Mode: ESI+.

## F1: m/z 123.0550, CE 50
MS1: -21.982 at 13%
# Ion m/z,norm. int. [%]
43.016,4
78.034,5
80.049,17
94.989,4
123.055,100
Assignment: Likely formula C6H6N2O ([M+H]+, ion C6H7N2O+). Class: Pyridines and derivatives. Retention 349 s.
Annotated peaks: 78.034 C5H4N+ (loss of CH3NO); 80.049 C5H6N+ (loss of HNCO); 123.055 C6H7N2O+ (precursor)
Possible structures for C6H6N2O [M+H]+ (probability): 48% Nicotinamide, NC(=O)c1cccnc1; 9% Isonicotinamide, NC(=O)c1ccncc1; 43% none of these

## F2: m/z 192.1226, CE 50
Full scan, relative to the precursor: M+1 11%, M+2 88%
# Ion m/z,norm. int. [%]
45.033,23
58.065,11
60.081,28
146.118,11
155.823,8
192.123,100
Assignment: The ion is C8H18NO4+. Retention 350 s.
Annotated peaks: 45.033 C2H5O+; 58.065 C3H8N+; 60.081 C3H10N+; 146.118 C7H16NO2+ (loss of CH2O2); 192.123 C8H18NO4+ (precursor)

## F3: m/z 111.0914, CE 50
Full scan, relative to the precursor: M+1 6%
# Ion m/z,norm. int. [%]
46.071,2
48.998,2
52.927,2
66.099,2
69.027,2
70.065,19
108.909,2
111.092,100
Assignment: The ion is C6H11N2+. Retention 350 s.
Annotated peaks: 70.065 C4H8N+ (loss of C2H3N); 111.092 C6H11N2+ (precursor)

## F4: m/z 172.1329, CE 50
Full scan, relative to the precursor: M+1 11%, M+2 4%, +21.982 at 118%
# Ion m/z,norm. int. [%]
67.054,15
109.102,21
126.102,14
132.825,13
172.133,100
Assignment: The ion is C9H18NO2+. Retention 350 s.
Annotated peaks: 67.054 C5H7+; 109.102 C8H13+ (loss of CH5NO2); 172.133 C9H18NO2+ (precursor)

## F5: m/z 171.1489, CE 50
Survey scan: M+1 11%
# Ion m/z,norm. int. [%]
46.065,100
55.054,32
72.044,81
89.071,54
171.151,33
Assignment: Likely formula C9H18N2O ([M+H]+, ion C9H19N2O+). Class: Organic carbonic acids and derivatives. Retention 350 s.
Annotated peaks: 46.065 C2H8N+; 55.054 C4H7+; 72.044 C3H6NO+ (loss of C6H13N); 89.071 C3H9N2O+ (loss of C6H10); 171.151 C9H19N2O+ (precursor)
Possible structures for C9H18N2O [M+H]+ (probability): 31% 3-Cyclohexyl-1,1-dimethylurea, CN(C)C(=O)NC1CCCCC1; 69% none of these

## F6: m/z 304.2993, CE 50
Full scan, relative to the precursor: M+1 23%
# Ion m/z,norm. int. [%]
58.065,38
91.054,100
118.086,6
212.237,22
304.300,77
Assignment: The ion is C21H38N+. Class: Benzene and substituted derivatives. Retention 351 s.
Annotated peaks: 58.065 C3H8N+; 91.054 C7H7+; 212.237 C14H30N+ (loss of C7H8); 304.300 C21H38N+ (precursor)

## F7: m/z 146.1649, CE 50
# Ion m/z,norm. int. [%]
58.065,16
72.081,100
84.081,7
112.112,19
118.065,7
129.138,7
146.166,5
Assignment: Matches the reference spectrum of spermidine. Formula C7H19N3, ion [M+H]+, structure NCCCCNCCCN. (Organic nitrogen compounds / Organonitrogen compounds). Retention 351 s.
Annotated peaks: 58.065 C3H8N+ (loss of C4H12N2); 72.081 C4H10N+ (*CCCCN); 129.138 C7H17N2+ (loss of NH3); 146.166 C7H20N3+ (precursor)

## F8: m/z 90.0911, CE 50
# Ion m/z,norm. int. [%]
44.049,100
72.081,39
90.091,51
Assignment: Likely formula C4H11NO ([M+H]+, ion C4H12NO+). Class: Organonitrogen compounds. Retention 351 s.
Annotated peaks: 44.049 C2H6N+ (loss of C2H6O); 72.081 C4H10N+ (loss of H2O); 90.091 C4H12NO+ (precursor)
Possible structures for C4H11NO [M+H]+ (probability): 38% Dimethylethanolamine, CN(C)CCO; 12% 2-(ethylamino)ethanol, CCNCCO; 4% 3-(methylamino)propan-1-ol, CNCCCO; 46% none of these

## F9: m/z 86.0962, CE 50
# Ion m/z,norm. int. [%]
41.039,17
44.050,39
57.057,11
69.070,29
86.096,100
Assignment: The ion is C5H12N+. May be an in-source fragment. Retention 352 s.
Annotated peaks: 41.039 C3H5+ (loss of C2H7N); 44.050 C2H6N+ (loss of C3H6); 69.070 C5H9+ (loss of NH3); 86.096 C5H12N+ (precursor)

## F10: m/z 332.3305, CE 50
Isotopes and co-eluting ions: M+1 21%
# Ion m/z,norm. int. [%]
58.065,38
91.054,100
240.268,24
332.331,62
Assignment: Benzyl-dimethyl-tetradecylammonium, CCCCCCCCCCCCCC[N+](C)(C)Cc1ccccc1 or a close isomer (C23H42N, [M]+). Class: Benzene and substituted derivatives. Retention 353 s.
Annotated peaks: 58.065 C3H8N+; 91.054 C7H7+; 240.268 C16H34N+ (loss of C7H8); 332.331 C23H42N+ (precursor)
Possible structures for C23H42N [M]+ (probability): 97% Benzyl-dimethyl-tetradecylammonium, CCCCCCCCCCCCCC[N+](C)(C)Cc1ccccc1; 3% none of these

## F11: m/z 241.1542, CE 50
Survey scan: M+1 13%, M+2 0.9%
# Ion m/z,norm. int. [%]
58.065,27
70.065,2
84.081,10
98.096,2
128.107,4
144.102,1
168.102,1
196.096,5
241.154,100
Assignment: The ion is C12H21N2O3+. Class: Carboxylic acids and derivatives. Retention 353 s.
Annotated peaks: 58.065 C3H8N+; 70.065 C4H8N+; 84.081 C5H10N+; 98.096 C6H12N+; 128.107 C7H14NO+; 144.102 C7H14NO2+ (loss of C5H7NO); 168.102 C9H14NO2+ (loss of C3H7NO); 196.096 C10H14NO3+ (loss of C2H7N); 241.154 C12H21N2O3+ (precursor)
Possible structures (probability): 30% N,N-dimethyl-prolyl-proline, C[N+]1(C)CCCC1C(=O)N1CCCC1C(=O)O as [M]+; 3% CN(C)CCC=CC(=O)N1CCCC1C(=O)O as [M+H]+ (in silico); 67% none of these

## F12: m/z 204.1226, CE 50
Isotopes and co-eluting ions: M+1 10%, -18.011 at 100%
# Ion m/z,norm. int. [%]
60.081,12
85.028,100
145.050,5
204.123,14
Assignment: The ion is C9H18NO4+. Class: Carboxylic acids and derivatives. Retention 353 s.
Annotated peaks: 60.081 C3H10N+; 85.028 C4H5O2+; 145.050 C6H9O4+ (loss of C3H9N); 204.123 C9H18NO4+ (precursor)

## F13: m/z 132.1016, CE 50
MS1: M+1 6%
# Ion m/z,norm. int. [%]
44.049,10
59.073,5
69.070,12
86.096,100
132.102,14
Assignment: [M+H]+ of C6H13NO2. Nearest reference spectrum Leucine, CC(C)CC(N)C(=O)O; the fit is partial, so an isomer is as likely. Could also be Isoleucine (CCC(C)C(N)C(=O)O). Compound class: Organic acids and derivatives / Carboxylic acids and derivatives. Retention 353 s.
Annotated peaks: 44.049 C2H6N+ (loss of C4H8O2); 69.070 C5H9+ (loss of CH5NO2); 86.096 C5H12N+ (loss of CH2O2); 132.102 C6H14NO2+ (precursor)

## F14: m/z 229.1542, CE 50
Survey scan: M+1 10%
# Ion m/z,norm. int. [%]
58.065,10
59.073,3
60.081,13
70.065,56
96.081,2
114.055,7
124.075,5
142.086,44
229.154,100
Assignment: The ion is C11H21N2O3+. Class: Carboxylic acids and derivatives. Retention 354 s.
Annotated peaks: 58.065 C3H8N+; 60.081 C3H10N+; 70.065 C4H8N+; 96.081 C6H10N+; 114.055 C5H8NO2+; 124.075 C7H10NO+; 142.086 C7H12NO2+ (loss of C4H9NO); 229.154 C11H21N2O3+ (precursor)

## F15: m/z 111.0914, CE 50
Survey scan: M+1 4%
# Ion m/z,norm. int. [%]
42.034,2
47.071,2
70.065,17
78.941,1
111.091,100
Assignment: The ion is C6H11N2+. Retention 354 s.
Annotated peaks: 42.034 C2H4N+ (loss of C4H7N); 70.065 C4H8N+ (loss of C2H3N); 111.091 C6H11N2+ (precursor)

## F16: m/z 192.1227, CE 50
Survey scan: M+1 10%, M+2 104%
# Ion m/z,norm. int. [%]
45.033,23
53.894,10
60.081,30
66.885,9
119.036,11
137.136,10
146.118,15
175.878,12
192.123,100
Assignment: The ion is C8H18NO4+. Retention 355 s.
Annotated peaks: 45.033 C2H5O+; 60.081 C3H10N+; 146.118 C7H16NO2+ (loss of CH2O2); 192.123 C8H18NO4+ (precursor)

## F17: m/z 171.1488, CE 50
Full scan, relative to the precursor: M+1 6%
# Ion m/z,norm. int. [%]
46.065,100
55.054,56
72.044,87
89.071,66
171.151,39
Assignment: Likely formula C9H18N2O ([M+H]+, ion C9H19N2O+). Class: Organic carbonic acids and derivatives. Retention 355 s.
Annotated peaks: 46.065 C2H8N+; 55.054 C4H7+; 72.044 C3H6NO+ (loss of C6H13N); 89.071 C3H9N2O+ (loss of C6H10); 171.151 C9H19N2O+ (precursor)
Possible structures for C9H18N2O [M+H]+ (probability): 31% 3-Cyclohexyl-1,1-dimethylurea, CN(C)C(=O)NC1CCCCC1; 69% none of these

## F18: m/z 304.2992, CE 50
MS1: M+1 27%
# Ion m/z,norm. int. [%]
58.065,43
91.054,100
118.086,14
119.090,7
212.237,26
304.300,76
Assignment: Benzododecinium, CCCCCCCCCCCC[N+](C)(C)Cc1ccccc1 or a close isomer (C21H38N, [M]+). Class: Benzene and substituted derivatives. Retention 355 s.
Annotated peaks: 58.065 C3H8N+; 91.054 C7H7+; 212.237 C14H30N+ (loss of C7H8); 304.300 C21H38N+ (precursor)
Possible structures for C21H38N [M]+ (probability): 96% Benzododecinium, CCCCCCCCCCCC[N+](C)(C)Cc1ccccc1; 4% none of these

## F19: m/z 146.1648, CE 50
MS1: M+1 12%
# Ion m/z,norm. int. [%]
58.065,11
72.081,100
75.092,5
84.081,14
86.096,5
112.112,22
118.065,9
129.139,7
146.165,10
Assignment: [M+H]+ of spermidine (C7H19N3); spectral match. NCCCCNCCCN. Belongs to Organic nitrogen compounds / Organonitrogen compounds. Retention 355 s.
Annotated peaks: 58.065 C3H8N+ (loss of C4H12N2); 72.081 C4H10N+ (*CCCCN); 75.092 C3H11N2+ (loss of C4H9N); 129.139 C7H17N2+ (loss of NH3); 146.165 C7H20N3+ (precursor)

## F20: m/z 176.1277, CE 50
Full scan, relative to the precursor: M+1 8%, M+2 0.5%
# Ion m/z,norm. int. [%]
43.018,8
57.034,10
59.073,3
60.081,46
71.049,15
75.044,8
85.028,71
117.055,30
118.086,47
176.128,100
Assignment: Level 3: related to the [M+H]+ ion of Carnitine, C[N+](C)(C)CC(O)CC(=O)[O-], with +CH2 (+14.0157 Da). Ion C8H18NO3+, neutral C8H17NO3. The link is tentative. Retention 356 s.
Annotated peaks: 43.018 C2H3O+; 57.034 C3H5O+; 60.081 C3H10N+; 71.049 C4H7O+; 75.044 C3H7O2+; 85.028 C4H5O2+ (loss of C4H13NO); 117.055 C5H9O3+ (loss of C3H9N); 176.128 C8H18NO3+ (precursor)

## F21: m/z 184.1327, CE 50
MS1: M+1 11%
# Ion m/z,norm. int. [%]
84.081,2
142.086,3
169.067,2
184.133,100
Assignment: The ion is C10H18NO2+. Retention 356 s.
Annotated peaks: 84.081 C5H10N+; 142.086 C7H12NO2+ (loss of C3H6); 184.133 C10H18NO2+ (precursor)

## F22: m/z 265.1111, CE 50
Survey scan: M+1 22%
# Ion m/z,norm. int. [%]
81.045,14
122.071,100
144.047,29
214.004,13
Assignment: The ion is C12H17N4OS+. Class: Diazines. Retention 356 s.
Annotated peaks: 81.045 C4H5N2+; 122.071 C6H8N3+; 144.047 C6H10NOS+

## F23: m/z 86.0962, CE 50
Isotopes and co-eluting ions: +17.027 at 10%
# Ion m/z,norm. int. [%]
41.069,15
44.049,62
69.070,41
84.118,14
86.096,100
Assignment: The ion is C5H12N+. May be an in-source fragment. Retention 356 s.
Annotated peaks: 44.049 C2H6N+ (loss of C3H6); 69.070 C5H9+ (loss of NH3); 86.096 C5H12N+ (precursor)

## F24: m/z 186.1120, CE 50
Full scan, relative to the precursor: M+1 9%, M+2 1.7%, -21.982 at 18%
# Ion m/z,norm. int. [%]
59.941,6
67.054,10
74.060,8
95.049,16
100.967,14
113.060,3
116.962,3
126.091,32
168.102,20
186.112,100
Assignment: The ion is C9H16NO3+. Retention 357 s.
Annotated peaks: 67.054 C5H7+; 74.060 C3H8NO+; 95.049 C6H7O+ (loss of C3H9NO2); 113.060 C6H9O2+ (loss of C3H7NO); 126.091 C7H12NO+ (loss of C2H4O2); 168.102 C9H14NO2+ (loss of H2O); 186.112 C9H16NO3+ (precursor)

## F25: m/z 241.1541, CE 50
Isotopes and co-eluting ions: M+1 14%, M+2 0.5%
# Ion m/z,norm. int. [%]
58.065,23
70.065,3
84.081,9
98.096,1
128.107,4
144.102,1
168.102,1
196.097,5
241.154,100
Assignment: The ion is C12H21N2O3+. Class: Carboxylic acids and derivatives. Retention 358 s.
Annotated peaks: 58.065 C3H8N+; 70.065 C4H8N+; 84.081 C5H10N+; 98.096 C6H12N+; 128.107 C7H14NO+; 144.102 C7H14NO2+ (loss of C5H7NO); 168.102 C9H14NO2+ (loss of C3H7NO); 196.097 C10H14NO3+ (loss of C2H7N); 241.154 C12H21N2O3+ (precursor)

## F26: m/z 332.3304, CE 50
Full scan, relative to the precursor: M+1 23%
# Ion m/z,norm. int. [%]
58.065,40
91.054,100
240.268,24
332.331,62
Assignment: Benzyl-dimethyl-tetradecylammonium, CCCCCCCCCCCCCC[N+](C)(C)Cc1ccccc1 or a close isomer (C23H42N, [M]+). Class: Benzene and substituted derivatives. Retention 358 s.
Annotated peaks: 58.065 C3H8N+; 91.054 C7H7+; 240.268 C16H34N+ (loss of C7H8); 332.331 C23H42N+ (precursor)
Possible structures for C23H42N [M]+ (probability): 97% Benzyl-dimethyl-tetradecylammonium, CCCCCCCCCCCCCC[N+](C)(C)Cc1ccccc1; 3% none of these

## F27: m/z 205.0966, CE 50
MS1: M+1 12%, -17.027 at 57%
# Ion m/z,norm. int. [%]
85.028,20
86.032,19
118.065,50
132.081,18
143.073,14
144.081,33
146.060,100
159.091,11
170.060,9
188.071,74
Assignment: Neutral formula C11H12N2O2 ([M+H]+); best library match Tryptophan, SMILES NC(Cc1c[nH]c2ccccc12)C(=O)O. Stereochemistry is not determined. Compound class: Organoheterocyclic compounds / Indoles and derivatives. Retention 358 s.
Annotated peaks: 118.065 C8H8N+ (*c1c[nH]c2ccccc12); 132.081 C9H10N+ (*Cc1c[nH]c2ccccc12); 143.073 C10H9N+•; 144.081 C10H10N+ (loss of CH3NO2); 146.060 C9H8NO+ (loss of C2H5NO); 159.091 C10H11N2+ tryptophan immonium; 170.060 C11H8NO+ (loss of H2O + NH3); 188.071 C11H10NO2+ (loss of NH3)

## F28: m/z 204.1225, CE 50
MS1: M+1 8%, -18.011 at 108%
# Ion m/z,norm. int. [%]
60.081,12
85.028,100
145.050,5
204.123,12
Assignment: C9H17NO4, seen as [M+H]+. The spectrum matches Acetylcarnitine, CC(=O)OC(CC(=O)[O-])C[N+](C)(C)C (MSI level 2). Compound class: Lipids and lipid-like molecules > Fatty Acyls. Retention 358 s.
Annotated peaks: 60.081 C3H10N+ protonated trimethylamine; 85.028 C4H5O2+ acylcarnitine marker; 145.050 C6H9O4+ (loss of C3H9N); 204.123 C9H18NO4+ (precursor)

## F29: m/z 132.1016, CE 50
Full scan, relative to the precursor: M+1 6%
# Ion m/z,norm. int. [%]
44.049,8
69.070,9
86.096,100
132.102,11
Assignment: Formula C6H13NO2, ion [M+H]+. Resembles Leucine (CC(C)CC(N)C(=O)O) but not peak for peak; possibly an isomer. The spectrum does not separate it from Norleucine (CCCCC(N)C(=O)O). Compound class: Carboxylic acids and derivatives. Retention 358 s.
Annotated peaks: 44.049 C2H6N+ (loss of C4H8O2); 69.070 C5H9+ (loss of CH5NO2); 86.096 C5H12N+ (loss of CH2O2); 132.102 C6H14NO2+ (precursor)

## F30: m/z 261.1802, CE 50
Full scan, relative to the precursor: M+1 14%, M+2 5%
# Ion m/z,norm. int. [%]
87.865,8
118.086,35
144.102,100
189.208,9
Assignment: The ion is C12H25N2O4+. Class: Carboxylic acids and derivatives. Retention 358 s.
Annotated peaks: 118.086 C5H12NO2+; 144.102 C7H14NO2+

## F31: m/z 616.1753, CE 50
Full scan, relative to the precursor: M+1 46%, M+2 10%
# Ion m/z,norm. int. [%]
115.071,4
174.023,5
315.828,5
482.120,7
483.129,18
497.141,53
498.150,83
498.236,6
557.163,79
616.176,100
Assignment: Unknown. Retention 359 s.

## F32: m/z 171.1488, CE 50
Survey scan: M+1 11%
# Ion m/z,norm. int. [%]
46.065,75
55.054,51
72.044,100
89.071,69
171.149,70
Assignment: [M+H]+ of C9H18N2O: 3-Cyclohexyl-1,1-dimethylurea, CN(C)C(=O)NC1CCCCC1. Class: Organic carbonic acids and derivatives. Retention 359 s.
Annotated peaks: 46.065 C2H8N+; 55.054 C4H7+; 72.044 C3H6NO+ (loss of C6H13N); 89.071 C3H9N2O+ (loss of C6H10); 171.149 C9H19N2O+ (precursor)
Possible structures for C9H18N2O [M+H]+ (probability): 92% 3-Cyclohexyl-1,1-dimethylurea, CN(C)C(=O)NC1CCCCC1; 8% none of these

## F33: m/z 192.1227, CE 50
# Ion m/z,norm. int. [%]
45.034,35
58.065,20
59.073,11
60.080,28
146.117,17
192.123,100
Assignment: The ion is C8H18NO4+. Retention 359 s.
Annotated peaks: 45.034 C2H5O+; 58.065 C3H8N+; 60.080 C3H10N+; 146.117 C7H16NO2+ (loss of CH2O2); 192.123 C8H18NO4+ (precursor)

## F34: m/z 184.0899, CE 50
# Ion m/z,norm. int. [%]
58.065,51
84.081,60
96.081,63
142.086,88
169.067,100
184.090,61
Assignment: The ion is C8H14N3S+. Retention 359 s.
Annotated peaks: 58.065 C3H8N+; 84.081 C5H10N+; 96.081 C6H10N+ (loss of C2H4N2S); 169.067 C7H11N3S+•; 184.090 C8H14N3S+ (precursor)

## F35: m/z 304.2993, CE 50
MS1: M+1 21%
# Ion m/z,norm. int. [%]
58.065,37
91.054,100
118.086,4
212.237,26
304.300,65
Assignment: The ion is C21H38N+. Class: Benzene and substituted derivatives. Retention 360 s.
Annotated peaks: 58.065 C3H8N+; 91.054 C7H7+; 212.237 C14H30N+ (loss of C7H8); 304.300 C21H38N+ (precursor)

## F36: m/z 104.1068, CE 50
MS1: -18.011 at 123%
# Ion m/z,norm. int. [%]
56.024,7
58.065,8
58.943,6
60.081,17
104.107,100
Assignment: The ion is C5H14NO+. Class: Organonitrogen compounds. Retention 360 s.
Annotated peaks: 58.065 C3H8N+ (loss of C2H6O); 60.081 C3H10N+ (loss of C2H4O); 104.107 C5H14NO+ (precursor)

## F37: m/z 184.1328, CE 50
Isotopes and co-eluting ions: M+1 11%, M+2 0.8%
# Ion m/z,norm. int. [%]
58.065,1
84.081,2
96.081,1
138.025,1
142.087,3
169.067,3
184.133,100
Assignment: The ion is C10H18NO2+. Retention 361 s.
Annotated peaks: 58.065 C3H8N+; 84.081 C5H10N+; 96.081 C6H10N+ (loss of C4H8O2); 142.087 C7H12NO2+ (loss of C3H6); 184.133 C10H18NO2+ (precursor)

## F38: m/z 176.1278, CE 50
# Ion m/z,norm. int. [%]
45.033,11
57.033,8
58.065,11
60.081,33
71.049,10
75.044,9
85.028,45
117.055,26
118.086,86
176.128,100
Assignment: The ion is C8H18NO3+. Retention 361 s.
Annotated peaks: 45.033 C2H5O+; 57.033 C3H5O+; 58.065 C3H8N+; 60.081 C3H10N+; 71.049 C4H7O+; 75.044 C3H7O2+; 85.028 C4H5O2+ (loss of C4H13NO); 117.055 C5H9O3+ (loss of C3H9N); 118.086 C5H12NO2+ (loss of C3H6O); 176.128 C8H18NO3+ (precursor)

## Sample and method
Species: Homo sapiens (uninfected)
Acquired on: Thermo Orbitrap Exploris 240
Sample: material: red blood cells; dose: 41 µM; time: 12 h; health: uninfected; chromatography: HILIC; Atlantis Premier BEH Z-HILIC (100 x 2.1mm, 1.7um)
Data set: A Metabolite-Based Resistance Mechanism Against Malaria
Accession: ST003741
